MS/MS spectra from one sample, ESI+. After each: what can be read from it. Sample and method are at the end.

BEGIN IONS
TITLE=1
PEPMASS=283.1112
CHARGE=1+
81.034 3 C5H5O+
86.097 3 C5H12N+
87.026 12 C4H7S+
103.058 7 C5H11S+
108.044 3 C6H6NO+
136.040 8 C7H6NO2+
136.076 3 C8H10NO+
140.107 9 C8H14NO+
154.050 7 C7H8NO3+
168.102 4 C9H14NO2+
200.071 5 C12H10NO2+
217.097 4 C12H13N2O2+
218.081 10 C12H12NO3+
235.108 3 C12H15N2O3+
248.074 10 C13H14NO2S+
249.077 3
249.124 2 C13H17N2O3+
265.101 37 C13H17N2O2S+
266.085 14 C13H16NO3S+
266.103 6
266.139 3
283.111 100 C13H19N2O3S+ precursor
END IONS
Likely formula C13H18N2O3S ([M+H]+, ion C13H19N2O3S+). Likely class: Benzene and substituted derivatives. (p = 0.86). Retention time: 151 s.

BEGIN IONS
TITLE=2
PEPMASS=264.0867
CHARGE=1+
70.065 8 C4H8N+
72.081 4
81.034 4 C5H5O+
86.097 8
101.060 5 C5H9O2+
116.071 10 C5H10NO2+
120.081 12 C8H10N+
149.071 5
203.071 6 C12H11O3+
204.138 5
218.081 4
219.113 5
220.097 6 C12H14NO3+
228.066 20 C13H10NO3+
229.069 4
246.076 100 C13H12NO4+
246.112 5
247.080 15
247.096 5
248.092 9
248.129 5
264.087 22 C13H14NO5+ precursor
END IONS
The ion is C13H14NO5+. (p = 0.98). Retention time: 145 s.

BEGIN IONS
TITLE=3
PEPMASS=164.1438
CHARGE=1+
80.050 3 C5H6N+
91.054 2 C7H7+
91.889 1
93.070 2 C7H9+
94.065 2 C6H8N+
105.070 2 C8H9+
107.073 2 C7H9N+•
108.081 3 C7H10N+
119.049 2
119.086 3 C9H11+
120.081 16 C8H10N+
122.060 3
123.044 2
123.081 1
124.076 1
124.087 1
136.076 3
137.097 2
147.081 2
148.040 3
148.076 1
164.144 100 C11H18N+ precursor
END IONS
Likely formula C11H17N ([M+H]+, ion C11H18N+). (p = 0.92). Retention time: 141 s.

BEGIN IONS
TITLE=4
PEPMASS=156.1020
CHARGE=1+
55.055 4 C4H7+
58.066 3 C3H8N+
67.055 3 C5H7+
69.070 26 C5H9+
82.065 3 C5H8N+
83.086 3 C6H11+
86.097 4 C5H12N+
93.070 5 C7H9+
95.086 19 C7H11+
97.008 2
97.065 20 C6H9O+
98.097 4 C6H12N+
106.992 5
110.060 11 C6H8NO+
110.097 8 C7H12N+
111.081 7 C7H11O+
125.003 6
126.092 12 C7H12NO+
128.107 4 C7H14NO+
138.092 15 C8H12NO+
139.076 11 C8H11O2+
156.102 100 C8H14NO2+ precursor
END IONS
The ion is C8H14NO2+. (p = 0.99). Retention time: 151 s.

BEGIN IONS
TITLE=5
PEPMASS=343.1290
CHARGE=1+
55.055 22 C4H7+
69.070 86 C5H9+
70.065 22 C4H8N+
72.081 10 C4H10N+
86.097 100 C5H12N+
89.060 14
99.044 16 C5H7O2+
101.060 37 C5H9O2+
111.117 22
116.071 16 C5H10NO2+
154.050 23 C7H8NO3+
171.055 10 C10H7N2O+
199.181 41
225.066 79 C13H9N2O2+
226.069 12
227.176 15
229.155 14
243.077 73 C13H11N2O3+
244.080 12
325.118 67 C18H17N2O4+
326.122 15
343.129 88 C18H19N2O5+ precursor
END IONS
Likely formula C18H18N2O5 ([M+H]+, ion C18H19N2O5+). (p = 0.79). Retention time: 151 s.

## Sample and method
Organism or sample type: Homo sapiens
Acquired on: Q Exactive
Preparation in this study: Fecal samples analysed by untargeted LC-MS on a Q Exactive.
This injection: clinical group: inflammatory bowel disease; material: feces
Project: IBD Stool Samples Metabolomics
